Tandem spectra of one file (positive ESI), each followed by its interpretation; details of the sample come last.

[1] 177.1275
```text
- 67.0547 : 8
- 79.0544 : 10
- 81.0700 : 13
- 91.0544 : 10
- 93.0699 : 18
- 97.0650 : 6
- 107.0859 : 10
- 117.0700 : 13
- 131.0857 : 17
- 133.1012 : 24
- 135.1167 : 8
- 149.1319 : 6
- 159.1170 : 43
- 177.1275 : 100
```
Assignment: Fragments: 159.1170 C12H15+, 133.1012 C10H13+. The ion is C12H17O+. tR 269 s.

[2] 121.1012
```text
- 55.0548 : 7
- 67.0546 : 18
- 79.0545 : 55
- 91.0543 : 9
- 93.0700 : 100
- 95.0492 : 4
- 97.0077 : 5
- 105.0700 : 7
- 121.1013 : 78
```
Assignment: Peaks explained: 93.0700 C7H9+, 79.0545 C6H7+, 67.0546 C5H7+. The ion is C9H13+. tR 221 s.

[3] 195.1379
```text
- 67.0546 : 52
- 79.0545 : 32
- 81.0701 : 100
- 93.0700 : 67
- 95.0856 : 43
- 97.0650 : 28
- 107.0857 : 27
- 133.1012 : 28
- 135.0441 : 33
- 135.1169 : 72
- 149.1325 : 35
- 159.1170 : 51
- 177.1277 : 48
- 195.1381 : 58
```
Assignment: Assigned ions: 177.1277 C12H17O+, 159.1170 C12H15+, 135.1169 C10H15+, 93.0700 C7H9+, 81.0701 C6H9+, 67.0546 C5H7+. The ion is C12H19O2+. tR 271 s.

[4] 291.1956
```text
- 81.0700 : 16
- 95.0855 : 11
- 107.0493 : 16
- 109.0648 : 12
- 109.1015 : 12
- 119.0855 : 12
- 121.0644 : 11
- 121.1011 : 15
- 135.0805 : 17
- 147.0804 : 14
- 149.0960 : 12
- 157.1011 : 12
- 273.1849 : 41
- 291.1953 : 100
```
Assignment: Fragments: 273.1849 C18H25O2+, 135.0805 C9H11O+. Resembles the [M+H-H2O]+ spectrum of FA 18:3;O2 (m/z 293.2111); the precursor differs by -H2. Ion formula C18H27O3+. The link is tentative. tR 217 s.

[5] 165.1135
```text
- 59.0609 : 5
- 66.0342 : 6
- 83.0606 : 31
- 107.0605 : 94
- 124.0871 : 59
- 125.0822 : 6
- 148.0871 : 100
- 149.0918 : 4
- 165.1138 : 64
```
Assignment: Assigned ions: 148.0871 C8H10N3+, 124.0871 C6H10N3+, 107.0605 C6H7N2+, 83.0606 C4H7N2+. The ion is C8H13N4+. tR 710 s.

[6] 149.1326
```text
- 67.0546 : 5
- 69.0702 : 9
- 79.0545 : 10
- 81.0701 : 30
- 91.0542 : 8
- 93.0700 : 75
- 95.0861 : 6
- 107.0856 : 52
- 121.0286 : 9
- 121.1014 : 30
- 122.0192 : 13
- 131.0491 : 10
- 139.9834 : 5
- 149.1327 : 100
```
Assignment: Peaks explained: 121.1014 C9H13+, 107.0856 C8H11+, 93.0700 C7H9+, 81.0701 C6H9+. The ion is C11H17+. tR 262 s.

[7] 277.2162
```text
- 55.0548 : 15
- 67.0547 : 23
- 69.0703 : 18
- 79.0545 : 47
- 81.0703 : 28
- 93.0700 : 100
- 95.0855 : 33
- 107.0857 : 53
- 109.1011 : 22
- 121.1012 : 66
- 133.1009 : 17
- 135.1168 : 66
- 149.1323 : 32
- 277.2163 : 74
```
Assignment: Fragments: 135.1168 C10H15+, 121.1012 C9H13+, 107.0857 C8H11+, 95.0855 C7H11+, 93.0700 C7H9+, 79.0545 C6H7+. The ion is C18H29O2+. tR 357 s.

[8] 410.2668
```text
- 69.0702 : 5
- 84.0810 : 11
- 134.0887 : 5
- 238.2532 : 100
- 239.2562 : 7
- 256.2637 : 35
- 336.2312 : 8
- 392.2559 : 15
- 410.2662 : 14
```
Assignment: Fragments: 256.2637 C16H34NO+, 238.2532 C16H32N+. [M+H]+ of LPE O-14:1, C19H40NO6P. tR 342 s.

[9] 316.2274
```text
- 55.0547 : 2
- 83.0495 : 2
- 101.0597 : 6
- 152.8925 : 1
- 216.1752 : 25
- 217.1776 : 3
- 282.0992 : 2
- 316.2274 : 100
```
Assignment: The ion is C20H30NO2+. tR 228 s.

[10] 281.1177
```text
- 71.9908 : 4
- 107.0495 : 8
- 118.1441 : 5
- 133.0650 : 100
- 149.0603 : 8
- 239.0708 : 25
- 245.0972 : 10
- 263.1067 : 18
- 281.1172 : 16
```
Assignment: Fragment formulas: 263.1067 C18H15O2+, 245.0972 C18H13O+, 239.0708 C15H11O3+, 149.0603 C9H9O2+, 133.0650 C9H9O+, 107.0495 C7H7O+. The ion is C18H17O3+. tR 252 s.
Candidates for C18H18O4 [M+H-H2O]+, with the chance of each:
Enterolactone, O=C1OCC(Cc2cccc(O)c2)C1Cc1cccc(O)c1, p=30%
not listed, p=70%

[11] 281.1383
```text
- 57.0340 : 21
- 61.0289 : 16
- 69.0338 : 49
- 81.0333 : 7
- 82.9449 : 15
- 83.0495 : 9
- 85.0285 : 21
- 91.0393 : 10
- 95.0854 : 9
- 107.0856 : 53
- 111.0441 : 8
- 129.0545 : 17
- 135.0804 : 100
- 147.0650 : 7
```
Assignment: Fragment formulas: 135.0804 C9H11O+, 129.0545 C6H9O3+, 107.0856 C8H11+, 85.0285 C4H5O2+, 69.0338 C4H5O+, 57.0340 C3H5O+. The ion is C15H21O5+. tR 330 s.
Candidates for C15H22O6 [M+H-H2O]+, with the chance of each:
Cc1ccc(C2OC(CO)C(O)C(C(O)CO)O2)cc1C, p=27%
Cc1ccc(C2OCC(O)C(C(O)C(O)CO)O2)cc1C, p=9%
Cc1ccc(C2OCC(O)C(C(O)C(O)CO)O2)c(C)c1, p=7%
not listed, p=57%

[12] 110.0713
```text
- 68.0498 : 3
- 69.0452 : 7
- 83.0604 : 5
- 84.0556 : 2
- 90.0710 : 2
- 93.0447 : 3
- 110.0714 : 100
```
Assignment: Fragments: 93.0447 C5H5N2+, 84.0556 C3H6N3+, 83.0604 C4H7N2+, 69.0452 C3H5N2+, 68.0498 C4H6N+. The ion is C5H8N3+. tR 639 s.

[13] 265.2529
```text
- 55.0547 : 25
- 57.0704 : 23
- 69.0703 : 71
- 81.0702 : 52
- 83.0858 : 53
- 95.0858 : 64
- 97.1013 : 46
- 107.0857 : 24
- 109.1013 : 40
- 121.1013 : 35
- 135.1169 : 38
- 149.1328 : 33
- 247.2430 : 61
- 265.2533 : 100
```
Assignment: Losses: H2O (water) to 247.2430. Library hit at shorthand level: FA 18:1 | C18H34O2 | [M+H-H2O]+. tR 406 s.

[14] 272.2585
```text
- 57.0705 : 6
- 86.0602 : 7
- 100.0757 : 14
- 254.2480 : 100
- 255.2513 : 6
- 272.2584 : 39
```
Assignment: Main product ions: 254.2480 C16H32NO+, 100.0757 C5H10NO+, 86.0602 C4H8NO+. Ion C16H34NO2+, likely [M+H]+ of C16H33NO2; structure open. tR 310 s.
Candidates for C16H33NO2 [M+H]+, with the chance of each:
CCCCCCCCCCCCN1CCOC(O)C1 (in silico), p=11%
not listed, p=89%

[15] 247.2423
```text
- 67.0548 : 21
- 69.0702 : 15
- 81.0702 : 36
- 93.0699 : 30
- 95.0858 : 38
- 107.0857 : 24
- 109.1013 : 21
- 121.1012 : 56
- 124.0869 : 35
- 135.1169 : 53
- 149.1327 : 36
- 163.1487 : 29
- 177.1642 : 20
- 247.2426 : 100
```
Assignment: Peaks explained: 135.1169 C10H15+, 121.1012 C9H13+, 95.0858 C7H11+, 81.0702 C6H9+. The ion is C18H31+. tR 407 s.

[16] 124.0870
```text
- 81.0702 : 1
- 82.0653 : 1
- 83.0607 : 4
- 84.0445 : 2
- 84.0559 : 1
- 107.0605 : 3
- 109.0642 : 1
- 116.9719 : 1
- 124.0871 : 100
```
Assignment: Main product ions: 107.0605 C6H7N2+, 84.0559 C3H6N3+, 83.0607 C4H7N2+, 82.0653 C5H8N+. The ion is C6H10N3+. tR 559 s.

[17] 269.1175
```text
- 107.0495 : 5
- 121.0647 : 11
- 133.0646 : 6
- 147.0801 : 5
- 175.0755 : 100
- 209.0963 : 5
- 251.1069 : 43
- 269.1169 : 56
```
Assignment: Fragment formulas: 251.1069 C17H15O2+, 175.0755 C11H11O2+, 121.0647 C8H9O+. The ion is C17H17O3+. tR 242 s.
Candidates, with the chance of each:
Diphenolic acid, CC(CCC(=O)O)(c1ccc(O)cc1)c1ccc(O)cc1 as [M+H-H2O]+, p=29%
CC(=O)C(=Cc1ccc(O)cc1)Cc1ccc(O)cc1 as [M+H]+, p=6%
not listed, p=65%

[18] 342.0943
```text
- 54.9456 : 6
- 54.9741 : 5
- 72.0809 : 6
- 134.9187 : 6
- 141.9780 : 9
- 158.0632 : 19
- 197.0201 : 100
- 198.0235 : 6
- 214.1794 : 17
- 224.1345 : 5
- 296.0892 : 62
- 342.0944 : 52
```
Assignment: Peaks explained: 296.0892 C13H18N3OS2+, 197.0201 C8H9N2S2+, 158.0632 C7H12NOS+, 141.9780 C5H4NS2+. Ion C14H20N3O3S2+, likely [M+H]+ of C14H19N3O3S2; structure open. Likely class: Carboxylic acids and derivatives. tR 257 s.
Candidates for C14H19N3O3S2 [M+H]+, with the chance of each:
CCc1nc(C2=NC(C(=O)NC(C(=O)O)C(C)C)CS2)cs1 (in silico), p=11%
not listed, p=89%

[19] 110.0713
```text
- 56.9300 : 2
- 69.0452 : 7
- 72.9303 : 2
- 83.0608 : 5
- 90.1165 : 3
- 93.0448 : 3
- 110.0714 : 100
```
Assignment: Main product ions: 93.0448 C5H5N2+, 83.0608 C4H7N2+, 69.0452 C3H5N2+. The ion is C5H8N3+. tR 609 s.

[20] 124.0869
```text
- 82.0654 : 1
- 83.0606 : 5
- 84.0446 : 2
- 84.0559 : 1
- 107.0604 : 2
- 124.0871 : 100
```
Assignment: Assigned ions: 107.0604 C6H7N2+, 84.0559 C3H6N3+, 83.0606 C4H7N2+. The ion is C6H10N3+. tR 706 s.

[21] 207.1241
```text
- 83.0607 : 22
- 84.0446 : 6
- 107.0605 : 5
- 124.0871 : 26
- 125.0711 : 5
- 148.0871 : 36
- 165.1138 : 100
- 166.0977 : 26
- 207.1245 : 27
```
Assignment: Peaks explained: 165.1138 C8H13N4+, 148.0871 C8H10N3+, 124.0871 C6H10N3+. The ion is C10H15N4O+. tR 708 s.

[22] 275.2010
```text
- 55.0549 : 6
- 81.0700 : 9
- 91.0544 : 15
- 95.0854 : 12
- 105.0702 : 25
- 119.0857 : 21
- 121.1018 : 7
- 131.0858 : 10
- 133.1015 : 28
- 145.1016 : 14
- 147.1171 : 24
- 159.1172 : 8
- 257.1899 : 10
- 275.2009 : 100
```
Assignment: Main product ions: 133.1015 C10H13+, 105.0702 C8H9+. The ion is C18H27O2+. Likely class: Fatty Acyls. tR 236 s.

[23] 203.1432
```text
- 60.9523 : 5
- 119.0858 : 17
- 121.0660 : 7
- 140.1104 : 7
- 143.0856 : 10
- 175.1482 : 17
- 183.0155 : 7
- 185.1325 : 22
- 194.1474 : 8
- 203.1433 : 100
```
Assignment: Peaks explained: 185.1325 C14H17+, 175.1482 C13H19+. The ion is C14H19O+. tR 230 s.
Candidates, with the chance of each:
3a,5-dimethyl-6-prop-1-en-2-yl-5,7a-dihydro-3H-inden-4-one, C=C(C)C1=CC2C=CCC2(C)C(=O)C1C as [M+H]+, p=14%
C=C1CC2(C=C(C)CCC2C(C)C)OC1=O as [M+H-H2O]+, p=5%
C=C1CC2(C)C(=O)C3(C)C=C(C)C2CC13 as [M+H]+, p=4%
not listed, p=77%

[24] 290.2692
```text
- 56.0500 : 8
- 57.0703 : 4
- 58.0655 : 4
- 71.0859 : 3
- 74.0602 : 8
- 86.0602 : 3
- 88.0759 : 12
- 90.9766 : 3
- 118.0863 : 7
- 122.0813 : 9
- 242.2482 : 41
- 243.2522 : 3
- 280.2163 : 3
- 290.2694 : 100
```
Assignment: Assigned ions: 242.2482 C15H32NO+, 122.0813 C4H12NO3+, 88.0759 C4H10NO+. The ion is C16H36NO3+. tR 305 s.

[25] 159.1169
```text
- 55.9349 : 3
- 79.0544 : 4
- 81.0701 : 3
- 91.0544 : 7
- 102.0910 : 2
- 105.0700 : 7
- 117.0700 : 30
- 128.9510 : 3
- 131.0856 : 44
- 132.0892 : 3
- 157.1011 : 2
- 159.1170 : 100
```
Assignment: The ion is C12H15+. tR 271 s.

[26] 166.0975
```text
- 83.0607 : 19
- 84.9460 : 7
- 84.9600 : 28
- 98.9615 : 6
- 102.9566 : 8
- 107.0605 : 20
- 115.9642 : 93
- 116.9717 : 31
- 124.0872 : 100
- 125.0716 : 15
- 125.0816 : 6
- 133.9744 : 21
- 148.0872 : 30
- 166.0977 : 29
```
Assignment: Main product ions: 148.0872 C8H10N3+, 124.0872 C6H10N3+, 107.0605 C6H7N2+. Ion C8H12N3O+, likely [M+H]+ of C8H11N3O; structure open. tR 512 s.

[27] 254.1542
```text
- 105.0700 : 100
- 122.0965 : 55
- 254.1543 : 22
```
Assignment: Ion C17H20NO+, likely [M+H]+ of C17H19NO; structure open. tR 301 s.

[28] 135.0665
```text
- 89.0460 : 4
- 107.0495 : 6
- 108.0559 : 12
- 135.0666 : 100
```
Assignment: Ion C6H7N4+, likely [M+H]+ of C6H6N4; structure open. tR 499 s.
Candidates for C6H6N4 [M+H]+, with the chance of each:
2-(1H-imidazol-2-yl)-1H-imidazole, c1c[nH]c(-c2ncc[nH]2)n1, p=24%
not listed, p=76%

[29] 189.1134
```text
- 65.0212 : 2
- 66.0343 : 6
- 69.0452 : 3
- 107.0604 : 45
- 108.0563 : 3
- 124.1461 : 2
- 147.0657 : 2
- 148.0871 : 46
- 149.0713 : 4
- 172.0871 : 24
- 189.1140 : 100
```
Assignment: Fragments: 172.0871 C10H10N3+, 148.0871 C8H10N3+, 107.0604 C6H7N2+, 66.0343 C4H4N+. The ion is C10H13N4+. tR 709 s.

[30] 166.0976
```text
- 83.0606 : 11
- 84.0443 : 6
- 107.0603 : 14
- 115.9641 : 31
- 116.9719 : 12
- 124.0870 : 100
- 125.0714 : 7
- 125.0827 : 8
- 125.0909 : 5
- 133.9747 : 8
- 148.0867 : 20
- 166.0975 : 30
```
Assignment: Main product ions: 148.0867 C8H10N3+, 124.0870 C6H10N3+, 107.0603 C6H7N2+. Ion C8H12N3O+, likely [M+H]+ of C8H11N3O; structure open. tR 543 s.

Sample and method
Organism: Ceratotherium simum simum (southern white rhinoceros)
Instrument: Q Exactive
Material: feces
Method: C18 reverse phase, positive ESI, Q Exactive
Health: healthy
Sex: female
Latitude and longitude as deposited: 32.88 N, 117.23 W
Extract: methanol-water (1:1)
Setting: zoo
Title: SD Zoo - Rhino fecal samples 2019
